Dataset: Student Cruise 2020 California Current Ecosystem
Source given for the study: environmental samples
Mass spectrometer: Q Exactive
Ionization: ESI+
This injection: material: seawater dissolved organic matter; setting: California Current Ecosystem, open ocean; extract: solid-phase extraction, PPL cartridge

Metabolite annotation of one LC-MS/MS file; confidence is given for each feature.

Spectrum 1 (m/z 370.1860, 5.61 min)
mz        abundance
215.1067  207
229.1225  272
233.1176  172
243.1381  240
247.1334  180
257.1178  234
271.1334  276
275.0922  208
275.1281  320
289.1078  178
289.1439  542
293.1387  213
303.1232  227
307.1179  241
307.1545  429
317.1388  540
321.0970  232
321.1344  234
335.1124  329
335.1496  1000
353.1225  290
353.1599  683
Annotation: C18H28NO7+; most likely C18H24O7 as [M+NH4]+. No structure assigned. (p = 0.98).
Assigned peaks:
- 229.1225: C15H17O2+
- 233.1176: C14H17O3+
- 243.1381: C16H19O2+
- 247.1334: C15H19O3+
- 257.1178: C16H17O3+
- 271.1334: C17H19O3+ loss of CH9NO4
- 275.0922: C15H15O5+ loss of C3H13NO2
- 275.1281: C16H19O4+ loss of C2H9NO3
- 289.1078: C16H17O5+ loss of C2H11NO2
- 289.1439: C17H21O4+ loss of CH7NO3
- 293.1387: C16H21O5+ loss of C2H7NO2
- 303.1232: C17H19O5+ loss of CH9NO2
- 307.1179: C16H19O6+ loss of C2H9NO
- 307.1545: C17H23O5+ loss of CH5NO2
- 317.1388: C18H21O5+ loss of 2 H2O + NH3
- 321.1344: C17H21O6+ loss of CH7NO
- 335.1496: C18H23O6+ loss of H2O + NH3
- 353.1599: C18H25O7+ loss of NH3

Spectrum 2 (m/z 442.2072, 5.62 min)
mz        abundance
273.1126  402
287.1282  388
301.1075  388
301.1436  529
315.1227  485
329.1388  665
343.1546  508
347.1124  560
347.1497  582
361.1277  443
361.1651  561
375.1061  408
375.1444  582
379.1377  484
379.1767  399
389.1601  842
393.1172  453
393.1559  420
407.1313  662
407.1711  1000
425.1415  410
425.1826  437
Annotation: C21H32NO9+; most likely C21H28O9 as [M+NH4]+. No structure assigned. (p = 0.99).
Assigned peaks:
- 301.1436: C18H21O4+
- 329.1388: C19H21O5+
- 343.1546: C20H23O5+ loss of CH9NO4
- 347.1497: C19H23O6+ loss of C2H9NO3
- 361.1651: C20H25O6+ loss of CH7NO3
- 375.1444: C20H23O7+ loss of CH9NO2
- 379.1767: C20H27O7+ loss of CH5NO2
- 389.1601: C21H25O7+ loss of 2 H2O + NH3
- 393.1559: C20H25O8+ loss of CH7NO
- 407.1711: C21H27O8+ loss of H2O + NH3
- 425.1826: C21H29O9+ loss of NH3

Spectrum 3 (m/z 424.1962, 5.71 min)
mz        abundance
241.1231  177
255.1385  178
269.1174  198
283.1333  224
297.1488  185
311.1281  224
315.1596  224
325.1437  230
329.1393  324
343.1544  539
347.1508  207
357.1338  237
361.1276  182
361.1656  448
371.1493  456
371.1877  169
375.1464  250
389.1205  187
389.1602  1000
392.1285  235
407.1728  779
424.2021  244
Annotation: C21H30NO8+; most likely C21H26O8 as [M+NH4]+. No structure assigned. (p = 0.93).
Assigned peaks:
- 241.1231: C16H17O2+
- 255.1385: C17H19O2+
- 283.1333: C18H19O3+
- 297.1488: C19H21O3+
- 311.1281: C19H19O4+
- 315.1596: C19H23O4+
- 325.1437: C20H21O4+ loss of CH9NO4
- 329.1393: C19H21O5+ loss of C2H9NO3
- 343.1544: C20H23O5+ loss of CH7NO3
- 347.1508: C19H23O6+ loss of C2H7NO2
- 357.1338: C20H21O6+ loss of CH9NO2
- 361.1656: C20H25O6+ loss of CH5NO2
- 371.1493: C21H23O6+ loss of 2 H2O + NH3
- 375.1464: C20H23O7+ loss of CH7NO
- 389.1602: C21H25O7+ loss of H2O + NH3
- 407.1728: C21H27O8+ loss of NH3
- 424.2021: C21H30NO8+ (precursor)

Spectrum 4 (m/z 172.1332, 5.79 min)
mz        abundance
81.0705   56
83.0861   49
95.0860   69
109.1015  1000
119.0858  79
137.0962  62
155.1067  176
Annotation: C9H18NO2+; most likely C9H14O2 as [M+NH4]+. No structure assigned. (p = 0.83).
Assigned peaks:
- 81.0705: C6H9+ loss of C3H9NO2
- 83.0861: C6H11+ loss of C3H7NO2
- 95.0860: C7H11+ loss of C2H7NO2
- 109.1015: C8H13+ loss of CH5NO2
- 119.0858: C9H11+ loss of 2 H2O + NH3
- 137.0962: C9H13O+ loss of H2O + NH3
- 155.1067: C9H15O2+ loss of NH3

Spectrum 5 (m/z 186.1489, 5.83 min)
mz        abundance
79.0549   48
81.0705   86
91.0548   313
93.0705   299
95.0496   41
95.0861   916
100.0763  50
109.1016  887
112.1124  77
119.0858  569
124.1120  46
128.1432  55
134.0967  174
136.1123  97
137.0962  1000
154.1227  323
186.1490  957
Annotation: The ion is C10H20NO2+. (p = 1.00).
Assigned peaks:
- 79.0549: C6H7+
- 81.0705: C6H9+
- 91.0548: C7H7+ loss of C3H13NO2
- 93.0705: C7H9+ loss of C3H11NO2
- 95.0496: C6H7O+ loss of C4H13NO
- 95.0861: C7H11+ loss of C3H9NO2
- 100.0763: C5H10NO+ loss of C5H10O
- 109.1016: C8H13+ loss of C2H7NO2
- 112.1124: C7H14N+ loss of C3H6O2
- 119.0858: C9H11+ loss of CH9NO2
- 124.1120: C8H14N+ loss of C2H6O2
- 128.1432: C8H18N+ loss of C2H2O2
- 134.0967: C9H12N+ loss of CH8O2
- 136.1123: C9H14N+ loss of CH6O2
- 137.0962: C9H13O+ loss of CH7NO
- 154.1227: C9H16NO+ loss of CH4O
- 186.1490: C10H20NO2+ (precursor)

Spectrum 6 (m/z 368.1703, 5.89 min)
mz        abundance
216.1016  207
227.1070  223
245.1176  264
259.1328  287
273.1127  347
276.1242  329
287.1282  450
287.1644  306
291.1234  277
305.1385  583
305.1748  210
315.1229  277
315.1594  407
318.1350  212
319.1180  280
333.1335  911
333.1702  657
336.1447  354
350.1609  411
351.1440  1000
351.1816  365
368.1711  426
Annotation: The ion is C18H26NO7+. (p = 1.00).
Assigned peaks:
- 227.1070: C15H15O2+
- 245.1176: C15H17O3+
- 259.1328: C16H19O3+
- 273.1127: C16H17O4+ loss of C2H9NO3
- 276.1242: C15H18NO4+ loss of C3H8O3
- 287.1282: C17H19O4+ loss of CH7NO3
- 291.1234: C16H19O5+ loss of C2H7NO2
- 305.1385: C17H21O5+ loss of CH5NO2
- 315.1229: C18H19O5+ loss of 2 H2O + NH3
- 318.1350: C17H20NO5+ loss of CH6O2
- 319.1180: C17H19O6+ loss of CH7NO
- 333.1335: C18H21O6+ loss of H2O + NH3
- 336.1447: C17H22NO6+ loss of CH4O
- 350.1609: C18H24NO6+ loss of H2O
- 351.1440: C18H23O7+ loss of NH3
- 368.1711: C18H26NO7+ (precursor)

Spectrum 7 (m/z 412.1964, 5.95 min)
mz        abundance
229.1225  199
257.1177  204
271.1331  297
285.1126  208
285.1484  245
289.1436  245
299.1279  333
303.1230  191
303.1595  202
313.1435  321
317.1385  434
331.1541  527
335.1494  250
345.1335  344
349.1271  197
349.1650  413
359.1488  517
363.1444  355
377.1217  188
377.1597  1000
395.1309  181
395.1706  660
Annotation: C20H30NO8+; most likely C20H26O8 as [M+NH4]+. No structure assigned. (p = 0.99).
Assigned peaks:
- 229.1225: C15H17O2+
- 271.1331: C17H19O3+
- 285.1126: C17H17O4+
- 289.1436: C17H21O4+
- 299.1279: C18H19O4+
- 303.1230: C17H19O5+
- 303.1595: C18H23O4+
- 317.1385: C18H21O5+ loss of C2H9NO3
- 331.1541: C19H23O5+ loss of CH7NO3
- 335.1494: C18H23O6+ loss of C2H7NO2
- 345.1335: C19H21O6+ loss of CH9NO2
- 349.1650: C19H25O6+ loss of CH5NO2
- 363.1444: C19H23O7+ loss of CH7NO
- 377.1597: C20H25O7+ loss of H2O + NH3
- 395.1706: C20H27O8+ loss of NH3

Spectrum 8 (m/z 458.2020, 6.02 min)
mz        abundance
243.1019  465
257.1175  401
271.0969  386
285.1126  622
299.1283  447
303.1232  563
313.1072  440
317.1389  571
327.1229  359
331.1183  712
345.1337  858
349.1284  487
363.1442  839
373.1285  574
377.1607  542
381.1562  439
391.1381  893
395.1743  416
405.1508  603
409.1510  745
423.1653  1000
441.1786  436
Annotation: C21H32NO10+; most likely C21H28O10 as [M+NH4]+. No structure assigned. (p = 0.97).
Assigned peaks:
- 243.1019: C15H15O3+
- 299.1283: C18H19O4+
- 313.1072: C18H17O5+
- 317.1389: C18H21O5+
- 327.1229: C19H19O5+
- 331.1183: C18H19O6+
- 345.1337: C19H21O6+
- 349.1284: C18H21O7+
- 363.1442: C19H23O7+ loss of C2H9NO3
- 373.1285: C20H21O7+ loss of CH11NO3
- 377.1607: C20H25O7+ loss of CH7NO3
- 381.1562: C19H25O8+ loss of C2H7NO2
- 409.1510: C20H25O9+ loss of CH7NO
- 423.1653: C21H27O9+ loss of H2O + NH3
- 441.1786: C21H29O10+ loss of NH3

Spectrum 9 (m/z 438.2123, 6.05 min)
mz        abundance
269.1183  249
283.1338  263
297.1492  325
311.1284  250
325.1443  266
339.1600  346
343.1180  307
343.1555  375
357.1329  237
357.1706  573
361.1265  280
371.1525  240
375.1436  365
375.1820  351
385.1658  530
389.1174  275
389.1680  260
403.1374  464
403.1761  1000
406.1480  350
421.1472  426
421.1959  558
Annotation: C22H32NO8+; most likely C22H28O8 as [M+NH4]+. No structure assigned. (p = 0.94).
Assigned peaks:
- 297.1492: C19H21O3+
- 311.1284: C19H19O4+
- 325.1443: C20H21O4+
- 339.1600: C21H23O4+ loss of CH9NO4
- 343.1180: C19H19O6+ loss of C3H13NO2
- 343.1555: C20H23O5+ loss of C2H9NO3
- 357.1706: C21H25O5+ loss of CH7NO3
- 375.1820: C21H27O6+ loss of CH5NO2
- 385.1658: C22H25O6+ loss of 2 H2O + NH3
- 403.1761: C22H27O7+ loss of H2O + NH3

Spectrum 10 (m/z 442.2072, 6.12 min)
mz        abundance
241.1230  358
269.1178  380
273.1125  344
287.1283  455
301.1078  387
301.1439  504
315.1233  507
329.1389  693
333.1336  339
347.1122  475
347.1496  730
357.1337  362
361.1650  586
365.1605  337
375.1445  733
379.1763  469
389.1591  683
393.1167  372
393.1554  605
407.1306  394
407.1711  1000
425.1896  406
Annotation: C21H32NO9+; most likely C21H28O9 as [M+NH4]+. No structure assigned. (p = 0.99).
Assigned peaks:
- 241.1230: C16H17O2+
- 301.1439: C18H21O4+
- 315.1233: C18H19O5+
- 329.1389: C19H21O5+
- 333.1336: C18H21O6+
- 347.1496: C19H23O6+ loss of C2H9NO3
- 357.1337: C20H21O6+ loss of CH11NO3
- 361.1650: C20H25O6+ loss of CH7NO3
- 365.1605: C19H25O7+ loss of C2H7NO2
- 375.1445: C20H23O7+ loss of CH9NO2
- 379.1763: C20H27O7+ loss of CH5NO2
- 393.1554: C20H25O8+ loss of CH7NO
- 407.1711: C21H27O8+ loss of H2O + NH3

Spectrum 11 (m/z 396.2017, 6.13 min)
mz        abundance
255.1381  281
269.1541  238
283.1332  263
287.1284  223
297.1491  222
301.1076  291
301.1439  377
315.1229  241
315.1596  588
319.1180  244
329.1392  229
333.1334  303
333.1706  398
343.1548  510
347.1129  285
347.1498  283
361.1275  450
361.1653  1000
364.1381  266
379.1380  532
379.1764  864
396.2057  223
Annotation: C20H30NO7+; most likely C20H26O7 as [M+NH4]+. No structure assigned. (p = 0.95).
Assigned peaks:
- 255.1381: C17H19O2+
- 269.1541: C18H21O2+
- 283.1332: C18H19O3+
- 287.1284: C17H19O4+
- 297.1491: C19H21O3+ loss of CH9NO4
- 301.1076: C17H17O5+ loss of C3H13NO2
- 301.1439: C18H21O4+ loss of C2H9NO3
- 315.1229: C18H19O5+ loss of C2H11NO2
- 315.1596: C19H23O4+ loss of CH7NO3
- 319.1180: C17H19O6+ loss of C3H11NO
- 329.1392: C19H21O5+ loss of CH9NO2
- 333.1706: C19H25O5+ loss of CH5NO2
- 343.1548: C20H23O5+ loss of 2 H2O + NH3
- 347.1498: C19H23O6+ loss of CH7NO
- 361.1653: C20H25O6+ loss of H2O + NH3
- 379.1764: C20H27O7+ loss of NH3
- 396.2057: C20H30NO7+ (precursor)

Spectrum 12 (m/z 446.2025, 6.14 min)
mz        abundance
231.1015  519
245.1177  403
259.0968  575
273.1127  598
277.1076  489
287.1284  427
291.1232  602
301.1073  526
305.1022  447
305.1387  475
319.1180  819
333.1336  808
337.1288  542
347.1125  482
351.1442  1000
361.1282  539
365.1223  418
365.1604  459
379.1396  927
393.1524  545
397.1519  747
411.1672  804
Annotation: C20H32NO10+; most likely C20H28O10 as [M+NH4]+. No structure assigned. (p = 0.99).
Assigned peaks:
- 231.1015: C14H15O3+
- 245.1177: C15H17O3+
- 287.1284: C17H19O4+
- 301.1073: C17H17O5+
- 305.1387: C17H21O5+
- 319.1180: C17H19O6+
- 333.1336: C18H21O6+
- 337.1288: C17H21O7+
- 351.1442: C18H23O7+ loss of C2H9NO3
- 365.1604: C19H25O7+ loss of CH7NO3
- 379.1396: C19H23O8+ loss of CH9NO2
- 397.1519: C19H25O9+ loss of CH7NO
- 411.1672: C20H27O9+ loss of H2O + NH3

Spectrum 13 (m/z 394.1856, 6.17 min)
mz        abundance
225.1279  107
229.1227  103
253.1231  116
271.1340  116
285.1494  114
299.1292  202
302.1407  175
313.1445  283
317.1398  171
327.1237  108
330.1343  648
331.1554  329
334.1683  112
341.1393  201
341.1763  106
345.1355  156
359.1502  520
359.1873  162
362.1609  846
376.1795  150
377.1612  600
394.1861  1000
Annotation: The ion is C20H28NO7+. (p = 1.00).
Assigned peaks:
- 225.1279: C16H17O+
- 229.1227: C15H17O2+
- 253.1231: C17H17O2+
- 271.1340: C17H19O3+
- 285.1494: C18H21O3+
- 299.1292: C18H19O4+ loss of C2H9NO3
- 302.1407: C17H20NO4+ loss of C3H8O3
- 313.1445: C19H21O4+ loss of CH7NO3
- 317.1398: C18H21O5+ loss of C2H7NO2
- 327.1237: C19H19O5+ loss of CH9NO2
- 330.1343: C18H20NO5+ loss of C2H8O2
- 331.1554: C19H23O5+ loss of CH5NO2
- 341.1393: C20H21O5+ loss of 2 H2O + NH3
- 345.1355: C19H21O6+ loss of CH7NO
- 359.1502: C20H23O6+ loss of H2O + NH3
- 362.1609: C19H24NO6+ loss of CH4O
- 377.1612: C20H25O7+ loss of NH3
- 394.1861: C20H28NO7+ (precursor)

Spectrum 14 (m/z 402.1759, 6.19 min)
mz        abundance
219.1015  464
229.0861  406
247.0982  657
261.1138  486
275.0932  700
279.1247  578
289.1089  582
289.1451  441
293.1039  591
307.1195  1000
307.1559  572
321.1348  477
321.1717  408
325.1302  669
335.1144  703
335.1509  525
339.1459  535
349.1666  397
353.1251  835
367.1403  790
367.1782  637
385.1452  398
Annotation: C18H28NO9+; most likely C18H24O9 as [M+NH4]+. No structure assigned. (p = 0.97).
Assigned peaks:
- 219.1015: C13H15O3+
- 261.1138: C15H17O4+
- 275.0932: C15H15O5+
- 279.1247: C15H19O5+
- 289.1089: C16H17O5+
- 289.1451: C17H21O4+
- 293.1039: C15H17O6+
- 307.1195: C16H19O6+ loss of C2H9NO3
- 307.1559: C17H23O5+ loss of CH5NO4
- 321.1348: C17H21O6+ loss of CH7NO3
- 325.1302: C16H21O7+ loss of C2H7NO2
- 335.1144: C17H19O7+ loss of CH9NO2
- 339.1459: C17H23O7+ loss of CH5NO2
- 353.1251: C17H21O8+ loss of CH7NO
- 367.1403: C18H23O8+ loss of H2O + NH3

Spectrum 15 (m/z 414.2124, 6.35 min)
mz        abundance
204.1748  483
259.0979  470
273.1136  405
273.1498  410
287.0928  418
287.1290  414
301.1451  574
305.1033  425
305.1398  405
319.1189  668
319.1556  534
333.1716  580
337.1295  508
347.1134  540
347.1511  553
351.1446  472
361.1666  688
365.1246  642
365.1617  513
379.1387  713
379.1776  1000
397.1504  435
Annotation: The ion is C20H32NO8+. (p = 1.00).
Assigned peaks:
- 204.1748: C14H22N+
- 273.1498: C17H21O3+
- 287.1290: C17H19O4+
- 301.1451: C18H21O4+
- 305.1398: C17H21O5+
- 319.1189: C17H19O6+ loss of C3H13NO2
- 319.1556: C18H23O5+ loss of C2H9NO3
- 333.1716: C19H25O5+ loss of CH7NO3
- 337.1295: C17H21O7+ loss of C3H11NO
- 347.1511: C19H23O6+ loss of CH9NO2
- 351.1446: C18H23O7+ loss of C2H9NO
- 361.1666: C20H25O6+ loss of 2 H2O + NH3
- 365.1617: C19H25O7+ loss of CH7NO
- 379.1776: C20H27O7+ loss of H2O + NH3

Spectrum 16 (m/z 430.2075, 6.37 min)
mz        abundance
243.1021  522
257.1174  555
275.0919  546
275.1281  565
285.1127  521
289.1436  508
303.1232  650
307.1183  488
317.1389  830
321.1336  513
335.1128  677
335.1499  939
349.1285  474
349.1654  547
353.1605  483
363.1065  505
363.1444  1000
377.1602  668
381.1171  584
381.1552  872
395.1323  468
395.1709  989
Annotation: C20H32NO9+; most likely C20H28O9 as [M+NH4]+. No structure assigned. (p = 0.99).
Assigned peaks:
- 285.1127: C17H17O4+
- 289.1436: C17H21O4+
- 303.1232: C17H19O5+
- 317.1389: C18H21O5+
- 321.1336: C17H21O6+
- 335.1128: C17H19O7+ loss of C3H13NO2
- 335.1499: C18H23O6+ loss of C2H9NO3
- 349.1285: C18H21O7+ loss of C2H11NO2
- 349.1654: C19H25O6+ loss of CH7NO3
- 353.1605: C18H25O7+ loss of C2H7NO2
- 363.1444: C19H23O7+ loss of CH9NO2
- 377.1602: C20H25O7+ loss of 2 H2O + NH3
- 381.1552: C19H25O8+ loss of CH7NO
- 395.1709: C20H27O8+ loss of H2O + NH3

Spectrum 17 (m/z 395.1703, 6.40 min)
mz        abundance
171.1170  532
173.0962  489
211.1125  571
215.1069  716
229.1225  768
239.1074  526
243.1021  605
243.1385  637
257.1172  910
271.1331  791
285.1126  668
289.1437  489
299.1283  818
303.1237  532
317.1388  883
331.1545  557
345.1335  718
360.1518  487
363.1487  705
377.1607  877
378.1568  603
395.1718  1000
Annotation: C20H27O8+; most likely C20H26O8 as [M+H]+. No structure assigned. (p = 0.96).
Assigned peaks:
- 171.1170: C13H15+
- 173.0962: C12H13O+
- 211.1125: C15H15O+
- 215.1069: C14H15O2+
- 229.1225: C15H17O2+
- 243.1021: C15H15O3+
- 243.1385: C16H19O2+
- 257.1172: C16H17O3+
- 271.1331: C17H19O3+
- 285.1126: C17H17O4+
- 289.1437: C17H21O4+
- 299.1283: C18H19O4+ loss of C2H8O4
- 303.1237: C17H19O5+ loss of C3H8O3
- 317.1388: C18H21O5+ loss of C2H6O3
- 331.1545: C19H23O5+ loss of CH2O2 + H2O
- 345.1335: C19H21O6+ loss of CH6O2
- 377.1607: C20H25O7+ loss of H2O
- 395.1718: C20H27O8+ (precursor)

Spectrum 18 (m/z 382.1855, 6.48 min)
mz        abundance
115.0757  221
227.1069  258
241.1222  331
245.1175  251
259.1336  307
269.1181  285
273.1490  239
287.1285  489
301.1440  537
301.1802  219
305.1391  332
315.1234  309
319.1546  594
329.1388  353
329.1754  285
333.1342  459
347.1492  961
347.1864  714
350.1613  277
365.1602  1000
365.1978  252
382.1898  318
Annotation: The ion is C19H28NO7+. (p = 0.99).
Assigned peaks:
- 115.0757: C6H11O2+
- 241.1222: C16H17O2+
- 245.1175: C15H17O3+
- 259.1336: C16H19O3+
- 269.1181: C17H17O3+
- 273.1490: C17H21O3+
- 287.1285: C17H19O4+ loss of C2H9NO3
- 301.1440: C18H21O4+ loss of CH7NO3
- 305.1391: C17H21O5+ loss of C2H7NO2
- 315.1234: C18H19O5+ loss of CH9NO2
- 319.1546: C18H23O5+ loss of CH5NO2
- 329.1388: C19H21O5+ loss of 2 H2O + NH3
- 333.1342: C18H21O6+ loss of CH7NO
- 347.1492: C19H23O6+ loss of H2O + NH3
- 350.1613: C18H24NO6+ loss of CH4O
- 365.1602: C19H25O7+ loss of NH3
- 382.1898: C19H28NO7+ (precursor)

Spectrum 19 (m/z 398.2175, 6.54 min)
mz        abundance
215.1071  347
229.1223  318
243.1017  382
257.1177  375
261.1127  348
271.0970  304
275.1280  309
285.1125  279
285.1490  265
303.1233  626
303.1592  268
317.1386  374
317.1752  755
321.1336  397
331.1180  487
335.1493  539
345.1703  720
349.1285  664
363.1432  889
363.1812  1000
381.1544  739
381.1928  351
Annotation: C20H32NO7+; most likely C20H28O7 as [M+NH4]+. No structure assigned. (p = 0.98).
Assigned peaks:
- 215.1071: C14H15O2+
- 285.1125: C17H17O4+
- 285.1490: C18H21O3+
- 303.1233: C17H19O5+ loss of C3H13NO2
- 317.1386: C18H21O5+ loss of C2H11NO2
- 317.1752: C19H25O4+ loss of CH7NO3
- 321.1336: C17H21O6+ loss of C3H11NO
- 335.1493: C18H23O6+ loss of C2H9NO
- 345.1703: C20H25O5+ loss of 2 H2O + NH3
- 363.1812: C20H27O6+ loss of H2O + NH3
- 381.1928: C20H29O7+ loss of NH3

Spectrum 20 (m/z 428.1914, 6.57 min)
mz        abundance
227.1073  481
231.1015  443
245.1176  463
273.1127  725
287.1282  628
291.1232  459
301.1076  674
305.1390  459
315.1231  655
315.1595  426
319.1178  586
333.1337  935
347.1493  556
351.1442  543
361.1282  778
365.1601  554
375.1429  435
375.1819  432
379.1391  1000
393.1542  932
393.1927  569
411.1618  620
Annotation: C20H30NO9+; most likely C20H26O9 as [M+NH4]+. No structure assigned. (p = 0.95).
Assigned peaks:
- 227.1073: C15H15O2+
- 231.1015: C14H15O3+
- 245.1176: C15H17O3+
- 287.1282: C17H19O4+
- 291.1232: C16H19O5+
- 301.1076: C17H17O5+
- 305.1390: C17H21O5+
- 315.1231: C18H19O5+
- 315.1595: C19H23O4+
- 319.1178: C17H19O6+
- 333.1337: C18H21O6+ loss of C2H9NO3
- 347.1493: C19H23O6+ loss of CH7NO3
- 351.1442: C18H23O7+ loss of C2H7NO2
- 365.1601: C19H25O7+ loss of CH5NO2
- 379.1391: C19H23O8+ loss of CH7NO

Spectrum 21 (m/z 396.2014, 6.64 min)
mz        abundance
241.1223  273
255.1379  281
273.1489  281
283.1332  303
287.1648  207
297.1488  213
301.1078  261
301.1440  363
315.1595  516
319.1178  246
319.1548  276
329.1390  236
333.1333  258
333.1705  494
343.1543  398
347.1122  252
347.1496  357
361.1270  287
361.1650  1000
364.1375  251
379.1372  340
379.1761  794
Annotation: C20H30NO7+; most likely C20H26O7 as [M+NH4]+. No structure assigned. (p = 0.95).
Assigned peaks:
- 273.1489: C17H21O3+
- 283.1332: C18H19O3+
- 287.1648: C18H23O3+
- 297.1488: C19H21O3+ loss of CH9NO4
- 301.1078: C17H17O5+ loss of C3H13NO2
- 301.1440: C18H21O4+ loss of C2H9NO3
- 315.1595: C19H23O4+ loss of CH7NO3
- 319.1178: C17H19O6+ loss of C3H11NO
- 319.1548: C18H23O5+ loss of C2H7NO2
- 329.1390: C19H21O5+ loss of CH9NO2
- 333.1705: C19H25O5+ loss of CH5NO2
- 343.1543: C20H23O5+ loss of 2 H2O + NH3
- 347.1496: C19H23O6+ loss of CH7NO
- 361.1650: C20H25O6+ loss of H2O + NH3
- 379.1761: C20H27O7+ loss of NH3

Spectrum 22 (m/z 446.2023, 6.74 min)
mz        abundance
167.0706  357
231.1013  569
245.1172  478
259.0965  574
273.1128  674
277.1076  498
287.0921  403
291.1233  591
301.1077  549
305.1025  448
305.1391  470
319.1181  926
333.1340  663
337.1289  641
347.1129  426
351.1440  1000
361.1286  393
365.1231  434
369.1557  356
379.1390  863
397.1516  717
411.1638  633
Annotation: C20H32NO10+; most likely C20H28O10 as [M+NH4]+. No structure assigned. (p = 0.99).
Assigned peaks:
- 167.0706: C9H11O3+
- 245.1172: C15H17O3+
- 301.1077: C17H17O5+
- 305.1391: C17H21O5+
- 319.1181: C17H19O6+
- 333.1340: C18H21O6+
- 337.1289: C17H21O7+
- 347.1129: C18H19O7+ loss of C2H13NO3
- 351.1440: C18H23O7+ loss of C2H9NO3
- 361.1286: C19H21O7+ loss of CH11NO3
- 369.1557: C18H25O8+ loss of C2H7NO2
- 379.1390: C19H23O8+ loss of CH9NO2
- 397.1516: C19H25O9+ loss of CH7NO

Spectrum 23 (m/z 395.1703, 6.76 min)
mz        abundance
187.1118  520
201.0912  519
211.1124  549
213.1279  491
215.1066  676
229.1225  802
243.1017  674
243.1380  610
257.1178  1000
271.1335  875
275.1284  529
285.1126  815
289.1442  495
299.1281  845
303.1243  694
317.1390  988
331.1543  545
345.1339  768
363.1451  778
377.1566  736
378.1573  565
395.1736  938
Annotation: The ion is C20H27O8+. (p = 1.00).
Assigned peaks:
- 187.1118: C13H15O+
- 201.0912: C13H13O2+
- 211.1124: C15H15O+
- 213.1279: C15H17O+
- 215.1066: C14H15O2+
- 229.1225: C15H17O2+
- 243.1017: C15H15O3+
- 243.1380: C16H19O2+
- 257.1178: C16H17O3+
- 271.1335: C17H19O3+
- 275.1284: C16H19O4+
- 285.1126: C17H17O4+
- 289.1442: C17H21O4+
- 299.1281: C18H19O4+ loss of C2H8O4
- 303.1243: C17H19O5+ loss of C3H8O3
- 317.1390: C18H21O5+ loss of C2H6O3
- 331.1543: C19H23O5+ loss of CH2O2 + H2O
- 345.1339: C19H21O6+ loss of CH6O2
- 363.1451: C19H23O7+ loss of CH4O
- 395.1736: C20H27O8+ (precursor)

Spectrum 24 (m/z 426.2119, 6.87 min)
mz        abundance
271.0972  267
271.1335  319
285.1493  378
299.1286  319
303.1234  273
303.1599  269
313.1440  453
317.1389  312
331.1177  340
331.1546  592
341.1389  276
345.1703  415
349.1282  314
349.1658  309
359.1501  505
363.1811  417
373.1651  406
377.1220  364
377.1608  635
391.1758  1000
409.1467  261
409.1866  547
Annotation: C21H32NO8+; most likely C21H28O8 as [M+NH4]+. No structure assigned. (p = 0.98).
Assigned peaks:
- 285.1493: C18H21O3+
- 299.1286: C18H19O4+
- 303.1599: C18H23O4+
- 313.1440: C19H21O4+
- 317.1389: C18H21O5+
- 331.1546: C19H23O5+ loss of C2H9NO3
- 341.1389: C20H21O5+ loss of CH11NO3
- 345.1703: C20H25O5+ loss of CH7NO3
- 349.1658: C19H25O6+ loss of C2H7NO2
- 359.1501: C20H23O6+ loss of CH9NO2
- 363.1811: C20H27O6+ loss of CH5NO2
- 373.1651: C21H25O6+ loss of 2 H2O + NH3
- 377.1608: C20H25O7+ loss of CH7NO
- 391.1758: C21H27O7+ loss of H2O + NH3
- 409.1866: C21H29O8+ loss of NH3

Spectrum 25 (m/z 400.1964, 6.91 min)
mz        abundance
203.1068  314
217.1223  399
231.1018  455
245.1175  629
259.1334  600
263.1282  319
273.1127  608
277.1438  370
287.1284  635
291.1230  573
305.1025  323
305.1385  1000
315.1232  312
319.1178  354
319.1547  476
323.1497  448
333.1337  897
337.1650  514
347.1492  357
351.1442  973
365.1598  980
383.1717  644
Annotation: C19H30NO8+; most likely C19H26O8 as [M+NH4]+. No structure assigned. (p = 0.99).
Assigned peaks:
- 203.1068: C13H15O2+
- 217.1223: C14H17O2+
- 259.1334: C16H19O3+
- 263.1282: C15H19O4+
- 273.1127: C16H17O4+
- 277.1438: C16H21O4+
- 287.1284: C17H19O4+
- 291.1230: C16H19O5+
- 305.1025: C16H17O6+ loss of C3H13NO2
- 305.1385: C17H21O5+ loss of C2H9NO3
- 315.1232: C18H19O5+ loss of CH11NO3
- 319.1178: C17H19O6+ loss of C2H11NO2
- 319.1547: C18H23O5+ loss of CH7NO3
- 323.1497: C17H23O6+ loss of C2H7NO2
- 333.1337: C18H21O6+ loss of CH9NO2
- 337.1650: C18H25O6+ loss of CH5NO2
- 347.1492: C19H23O6+ loss of 2 H2O + NH3
- 351.1442: C18H23O7+ loss of CH7NO
- 365.1598: C19H25O7+ loss of H2O + NH3
- 383.1717: C19H27O8+ loss of NH3
